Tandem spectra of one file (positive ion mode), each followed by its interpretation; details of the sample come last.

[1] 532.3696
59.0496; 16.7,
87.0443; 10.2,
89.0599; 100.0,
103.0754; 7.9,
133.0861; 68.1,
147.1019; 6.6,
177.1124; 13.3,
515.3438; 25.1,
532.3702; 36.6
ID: C24H54NO11+; most likely C24H50O11 as [M+NH4]+. No structure assigned. Class: Organooxygen compounds. tR 267 s.
Annotated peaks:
  59.0496: C3H7O+
  87.0443: C4H7O2+
  89.0599: C4H9O2+
  103.0754: C5H11O2+
  133.0861: C6H13O3+
  147.1019: C7H15O3+
  177.1124: C8H17O4+
  515.3438: C24H51O11+ (NH3 lost)
  532.3702: precursor
Ranked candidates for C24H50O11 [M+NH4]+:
  CC(CO)OCC(C)OCC(C)OCC(C)OCCOCCOCCOCCOCCOCCO (in silico) (0.08)
  CCCCOCCOCCOCCOCCOCCOCCOCCOCCOCCOCCO (0.08)
  CCC(C)OCCOCCOCCOCCOCCOCCOCCOCCOCCOCCO (0.04)
  not listed (0.80)

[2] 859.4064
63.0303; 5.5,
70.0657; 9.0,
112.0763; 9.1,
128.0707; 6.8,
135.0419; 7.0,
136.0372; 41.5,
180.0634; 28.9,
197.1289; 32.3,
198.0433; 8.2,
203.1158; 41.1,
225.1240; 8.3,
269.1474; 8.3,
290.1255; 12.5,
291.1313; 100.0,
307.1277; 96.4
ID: Unknown. tR 270 s.

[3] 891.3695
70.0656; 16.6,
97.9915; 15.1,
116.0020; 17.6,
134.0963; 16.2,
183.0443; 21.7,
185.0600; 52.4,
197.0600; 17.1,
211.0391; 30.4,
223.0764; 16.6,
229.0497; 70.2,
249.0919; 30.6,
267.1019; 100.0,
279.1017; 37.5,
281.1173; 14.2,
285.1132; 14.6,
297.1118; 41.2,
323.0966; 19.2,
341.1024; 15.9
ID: No confident match or formula. tR 271 s.

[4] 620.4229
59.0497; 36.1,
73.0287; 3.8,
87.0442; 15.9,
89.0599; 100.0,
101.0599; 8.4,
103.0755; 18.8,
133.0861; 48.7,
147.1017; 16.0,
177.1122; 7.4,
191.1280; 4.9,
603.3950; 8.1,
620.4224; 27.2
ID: C28H62NO13+; most likely C28H58O13 as [M+NH4]+. No structure assigned. Class: Organooxygen compounds. tR 272 s.
Annotated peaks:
  59.0497: C3H7O+
  87.0442: C4H7O2+
  89.0599: C4H9O2+
  101.0599: C5H9O2+
  103.0755: C5H11O2+
  133.0861: C6H13O3+
  147.1017: C7H15O3+
  177.1122: C8H17O4+
  191.1280: C9H19O4+
  603.3950: C28H59O13+ (NH3 lost)
  620.4224: precursor

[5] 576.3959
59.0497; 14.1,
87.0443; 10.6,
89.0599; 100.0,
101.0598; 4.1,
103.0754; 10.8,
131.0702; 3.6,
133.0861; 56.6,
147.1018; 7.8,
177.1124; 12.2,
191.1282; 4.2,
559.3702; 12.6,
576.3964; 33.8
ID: C26H58NO12+; most likely C26H54O12 as [M+NH4]+. No structure assigned. Class: Organooxygen compounds. tR 272 s.
Annotated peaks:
  59.0497: C3H7O+
  87.0443: C4H7O2+
  89.0599: C4H9O2+
  101.0598: C5H9O2+
  103.0754: C5H11O2+
  133.0861: C6H13O3+
  147.1018: C7H15O3+
  177.1124: C8H17O4+
  191.1282: C9H19O4+
  559.3702: C26H55O12+ (NH3 lost)
  576.3964: precursor
Ranked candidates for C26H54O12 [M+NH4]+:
  COCCOCCOCCOCCOCCOCCOCCOCCOCCOCCOCCOC(C)C (0.21)
  CCCOCCOCCOCCOCCOCCOCCOCCOCCOCCOCCOCCOC (0.09)
  CCCOCCOCCOCCOCC(COCCOCCOCCOC)OCCOCCOCCOC (0.04)
  not listed (0.66)

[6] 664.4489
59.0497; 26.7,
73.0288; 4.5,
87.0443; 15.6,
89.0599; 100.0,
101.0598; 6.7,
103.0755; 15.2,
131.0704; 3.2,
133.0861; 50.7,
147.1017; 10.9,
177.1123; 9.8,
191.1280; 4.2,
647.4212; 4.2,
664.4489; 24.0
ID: C30H66NO14+; most likely C30H62O14 as [M+NH4]+. No structure assigned. tR 277 s.
Annotated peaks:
  59.0497: C3H7O+
  73.0288: C3H5O2+
  87.0443: C4H7O2+
  89.0599: C4H9O2+
  101.0598: C5H9O2+
  103.0755: C5H11O2+
  133.0861: C6H13O3+
  147.1017: C7H15O3+
  177.1123: C8H17O4+
  191.1280: C9H19O4+
  647.4212: C30H63O14+ (NH3 lost)
  664.4489: precursor

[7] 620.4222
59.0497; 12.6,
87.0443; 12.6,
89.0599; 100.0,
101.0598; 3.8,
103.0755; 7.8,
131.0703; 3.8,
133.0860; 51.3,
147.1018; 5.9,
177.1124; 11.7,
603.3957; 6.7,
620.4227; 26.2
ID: C28H62NO13+; most likely C28H58O13 as [M+NH4]+. No structure assigned. Class: Organooxygen compounds. tR 279 s.
Annotated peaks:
  59.0497: C3H7O+
  87.0443: C4H7O2+
  89.0599: C4H9O2+
  103.0755: C5H11O2+
  133.0860: C6H13O3+
  147.1018: C7H15O3+
  177.1124: C8H17O4+
  603.3957: C28H59O13+ (NH3 lost)
  620.4227: precursor

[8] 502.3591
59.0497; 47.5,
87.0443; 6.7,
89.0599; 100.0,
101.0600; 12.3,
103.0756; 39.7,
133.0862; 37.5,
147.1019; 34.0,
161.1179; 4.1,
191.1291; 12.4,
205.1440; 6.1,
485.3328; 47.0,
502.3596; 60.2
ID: C23H52NO10+; most likely C23H48O10 as [M+NH4]+. No structure assigned. Class: Organooxygen compounds. tR 280 s.
Annotated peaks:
  59.0497: C3H7O+
  87.0443: C4H7O2+
  89.0599: C4H9O2+
  101.0600: C5H9O2+
  103.0756: C5H11O2+
  133.0862: C6H13O3+
  147.1019: C7H15O3+
  161.1179: C8H17O3+
  191.1291: C9H19O4+
  205.1440: C10H21O4+
  485.3328: C23H49O10+ (NH3 lost)
  502.3596: precursor
Ranked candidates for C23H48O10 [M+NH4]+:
  CCCCOCCOCCOCCOCCOCCOCCOCCOCCOCCOC (0.20)
  not listed (0.80)

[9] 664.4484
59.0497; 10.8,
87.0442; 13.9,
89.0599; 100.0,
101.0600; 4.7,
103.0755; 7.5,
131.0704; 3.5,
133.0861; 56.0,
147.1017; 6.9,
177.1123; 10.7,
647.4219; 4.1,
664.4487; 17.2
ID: C30H66NO14+; most likely C30H62O14 as [M+NH4]+. No structure assigned. tR 285 s.
Annotated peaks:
  59.0497: C3H7O+
  87.0442: C4H7O2+
  89.0599: C4H9O2+
  101.0600: C5H9O2+
  103.0755: C5H11O2+
  133.0861: C6H13O3+
  147.1017: C7H15O3+
  177.1123: C8H17O4+
  647.4219: C30H63O14+ (NH3 lost)
  664.4487: precursor

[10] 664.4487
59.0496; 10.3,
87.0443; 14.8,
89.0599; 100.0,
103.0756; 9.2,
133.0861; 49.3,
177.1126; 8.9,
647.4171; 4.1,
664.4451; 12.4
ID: C30H66NO14+; most likely C30H62O14 as [M+NH4]+. No structure assigned. Class: Organooxygen compounds. tR 289 s.
Annotated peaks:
  59.0496: C3H7O+
  87.0443: C4H7O2+
  89.0599: C4H9O2+
  103.0756: C5H11O2+
  133.0861: C6H13O3+
  177.1126: C8H17O4+
  647.4171: C30H63O14+ (NH3 lost)
  664.4451: precursor

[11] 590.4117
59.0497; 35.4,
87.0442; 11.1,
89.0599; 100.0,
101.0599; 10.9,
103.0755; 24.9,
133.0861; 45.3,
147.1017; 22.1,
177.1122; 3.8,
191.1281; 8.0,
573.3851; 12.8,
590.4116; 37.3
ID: C27H60NO12+; most likely C27H56O12 as [M+NH4]+. No structure assigned. tR 292 s.
Annotated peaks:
  59.0497: C3H7O+
  87.0442: C4H7O2+
  89.0599: C4H9O2+
  101.0599: C5H9O2+
  103.0755: C5H11O2+
  133.0861: C6H13O3+
  147.1017: C7H15O3+
  191.1281: C9H19O4+
  573.3851: C27H57O12+ (NH3 lost)
  590.4116: precursor

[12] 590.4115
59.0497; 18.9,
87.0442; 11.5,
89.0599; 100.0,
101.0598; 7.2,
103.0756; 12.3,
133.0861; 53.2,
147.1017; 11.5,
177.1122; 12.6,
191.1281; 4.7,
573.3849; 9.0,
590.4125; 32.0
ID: C27H60NO12+; most likely C27H56O12 as [M+NH4]+. No structure assigned. tR 296 s.
Annotated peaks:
  59.0497: C3H7O+
  87.0442: C4H7O2+
  89.0599: C4H9O2+
  101.0598: C5H9O2+
  103.0756: C5H11O2+
  133.0861: C6H13O3+
  147.1017: C7H15O3+
  177.1122: C8H17O4+
  191.1281: C9H19O4+
  573.3849: C27H57O12+ (NH3 lost)
  590.4125: precursor

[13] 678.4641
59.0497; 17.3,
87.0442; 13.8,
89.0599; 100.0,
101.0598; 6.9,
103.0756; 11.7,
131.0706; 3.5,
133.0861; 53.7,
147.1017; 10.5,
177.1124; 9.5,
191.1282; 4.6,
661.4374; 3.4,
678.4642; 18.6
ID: C31H68NO14+; most likely C31H64O14 as [M+NH4]+. No structure assigned. Class: Organooxygen compounds. tR 305 s.
Annotated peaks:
  59.0497: C3H7O+
  87.0442: C4H7O2+
  89.0599: C4H9O2+
  101.0598: C5H9O2+
  103.0756: C5H11O2+
  133.0861: C6H13O3+
  147.1017: C7H15O3+
  177.1124: C8H17O4+
  191.1282: C9H19O4+
  678.4642: precursor

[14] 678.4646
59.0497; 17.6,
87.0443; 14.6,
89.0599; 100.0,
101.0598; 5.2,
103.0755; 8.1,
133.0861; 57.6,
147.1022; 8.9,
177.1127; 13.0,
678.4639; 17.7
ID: C31H68NO14+; most likely C31H64O14 as [M+NH4]+. No structure assigned. Class: Organooxygen compounds. tR 309 s.
Annotated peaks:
  59.0497: C3H7O+
  87.0443: C4H7O2+
  89.0599: C4H9O2+
  101.0598: C5H9O2+
  103.0755: C5H11O2+
  133.0861: C6H13O3+
  147.1022: C7H15O3+
  177.1127: C8H17O4+
  678.4639: precursor

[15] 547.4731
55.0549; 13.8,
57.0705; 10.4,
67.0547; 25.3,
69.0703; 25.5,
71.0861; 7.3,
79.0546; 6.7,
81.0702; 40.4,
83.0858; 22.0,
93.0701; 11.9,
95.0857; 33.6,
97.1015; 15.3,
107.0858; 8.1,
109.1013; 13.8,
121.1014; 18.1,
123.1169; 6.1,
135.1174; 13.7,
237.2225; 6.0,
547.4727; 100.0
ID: C35H63O4+; most likely C35H64O5 as [M+H-H2O]+. No structure assigned. Class: Glycerolipids. tR 557 s.
Annotated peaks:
  55.0549: C4H7+
  57.0705: C4H9+
  67.0547: C5H7+
  69.0703: C5H9+
  71.0861: C5H11+
  79.0546: C6H7+
  81.0702: C6H9+
  83.0858: C6H11+
  93.0701: C7H9+
  95.0857: C7H11+
  97.1015: C7H13+
  107.0858: C8H11+
  109.1013: C8H13+
  121.1014: C9H13+
  123.1169: C9H15+
  135.1174: C10H15+
  237.2225: C16H29O+
  547.4727: precursor

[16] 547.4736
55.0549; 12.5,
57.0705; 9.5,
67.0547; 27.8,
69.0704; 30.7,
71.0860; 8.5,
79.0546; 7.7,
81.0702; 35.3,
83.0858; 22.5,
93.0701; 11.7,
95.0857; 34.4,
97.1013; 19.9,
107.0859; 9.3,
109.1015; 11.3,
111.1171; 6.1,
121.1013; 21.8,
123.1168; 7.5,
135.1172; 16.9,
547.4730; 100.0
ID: C35H63O4+; most likely C35H64O5 as [M+H-H2O]+. No structure assigned. Class: Glycerolipids. tR 560 s.
Annotated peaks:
  55.0549: C4H7+
  57.0705: C4H9+
  67.0547: C5H7+
  69.0704: C5H9+
  71.0860: C5H11+
  79.0546: C6H7+
  81.0702: C6H9+
  83.0858: C6H11+
  93.0701: C7H9+
  95.0857: C7H11+
  97.1013: C7H13+
  107.0859: C8H11+
  109.1015: C8H13+
  111.1171: C8H15+
  121.1013: C9H13+
  123.1168: C9H15+
  135.1172: C10H15+
  547.4730: precursor

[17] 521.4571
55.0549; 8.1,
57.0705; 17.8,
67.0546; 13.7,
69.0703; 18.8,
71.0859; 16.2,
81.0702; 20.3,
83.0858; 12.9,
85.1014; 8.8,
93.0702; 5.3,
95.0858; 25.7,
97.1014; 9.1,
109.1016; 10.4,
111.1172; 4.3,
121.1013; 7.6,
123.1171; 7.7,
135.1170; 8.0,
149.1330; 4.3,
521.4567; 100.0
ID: C33H61O4+; most likely C33H62O5 as [M+H-H2O]+. No structure assigned. Class: Glycerolipids. tR 563 s.
Annotated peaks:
  55.0549: C4H7+
  57.0705: C4H9+
  67.0546: C5H7+
  69.0703: C5H9+
  71.0859: C5H11+
  81.0702: C6H9+
  83.0858: C6H11+
  85.1014: C6H13+
  93.0702: C7H9+
  95.0858: C7H11+
  97.1014: C7H13+
  109.1016: C8H13+
  111.1172: C8H15+
  121.1013: C9H13+
  123.1171: C9H15+
  135.1170: C10H15+
  149.1330: C11H17+
  521.4567: precursor

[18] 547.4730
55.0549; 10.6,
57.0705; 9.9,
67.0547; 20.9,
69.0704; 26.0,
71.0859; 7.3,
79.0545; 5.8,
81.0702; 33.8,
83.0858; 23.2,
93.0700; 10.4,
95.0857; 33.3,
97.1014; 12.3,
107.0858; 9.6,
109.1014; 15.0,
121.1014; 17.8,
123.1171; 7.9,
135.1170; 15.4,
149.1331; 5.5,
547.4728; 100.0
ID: C35H63O4+; most likely C35H64O5 as [M+H-H2O]+. No structure assigned. tR 564 s.
Annotated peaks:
  55.0549: C4H7+
  57.0705: C4H9+
  67.0547: C5H7+
  69.0704: C5H9+
  71.0859: C5H11+
  79.0545: C6H7+
  81.0702: C6H9+
  83.0858: C6H11+
  93.0700: C7H9+
  95.0857: C7H11+
  97.1014: C7H13+
  107.0858: C8H11+
  109.1014: C8H13+
  121.1014: C9H13+
  123.1171: C9H15+
  135.1170: C10H15+
  149.1331: C11H17+
  547.4728: precursor

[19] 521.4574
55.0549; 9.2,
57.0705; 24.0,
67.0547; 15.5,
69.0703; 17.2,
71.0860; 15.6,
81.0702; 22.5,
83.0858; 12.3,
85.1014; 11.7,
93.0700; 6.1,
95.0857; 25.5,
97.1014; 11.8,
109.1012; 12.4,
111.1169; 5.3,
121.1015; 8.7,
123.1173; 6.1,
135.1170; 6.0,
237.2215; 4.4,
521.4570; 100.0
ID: C33H61O4+; most likely C33H62O5 as [M+H-H2O]+. No structure assigned. Class: Glycerolipids. tR 567 s.
Annotated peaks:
  55.0549: C4H7+
  57.0705: C4H9+
  67.0547: C5H7+
  69.0703: C5H9+
  71.0860: C5H11+
  81.0702: C6H9+
  83.0858: C6H11+
  85.1014: C6H13+
  93.0700: C7H9+
  95.0857: C7H11+
  97.1014: C7H13+
  109.1012: C8H13+
  111.1169: C8H15+
  121.1015: C9H13+
  123.1173: C9H15+
  135.1170: C10H15+
  237.2215: C16H29O+
  521.4570: precursor

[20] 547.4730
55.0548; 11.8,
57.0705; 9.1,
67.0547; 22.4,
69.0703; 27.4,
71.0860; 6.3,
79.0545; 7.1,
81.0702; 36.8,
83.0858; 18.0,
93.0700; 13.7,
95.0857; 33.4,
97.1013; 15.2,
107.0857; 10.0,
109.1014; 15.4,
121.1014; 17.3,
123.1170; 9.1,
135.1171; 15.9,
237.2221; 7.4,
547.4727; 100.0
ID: C35H63O4+; most likely C35H64O5 as [M+H-H2O]+. No structure assigned. tR 567 s.
Annotated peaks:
  55.0548: C4H7+
  57.0705: C4H9+
  67.0547: C5H7+
  69.0703: C5H9+
  71.0860: C5H11+
  79.0545: C6H7+
  81.0702: C6H9+
  83.0858: C6H11+
  93.0700: C7H9+
  95.0857: C7H11+
  97.1013: C7H13+
  107.0857: C8H11+
  109.1014: C8H13+
  121.1014: C9H13+
  123.1170: C9H15+
  135.1171: C10H15+
  237.2221: C16H29O+
  547.4727: precursor

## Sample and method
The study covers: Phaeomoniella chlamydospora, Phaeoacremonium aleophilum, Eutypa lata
Instrument: Q Exactive
Study design: Non-targeted metabolomics of extracts from cultures of grapevine trunk disease fungi, aimed at detecting siderophores. Runs include culture extracts, blanks and pooled QC samples.
Material: fungal culture extract
Study: Fungal Siderophores
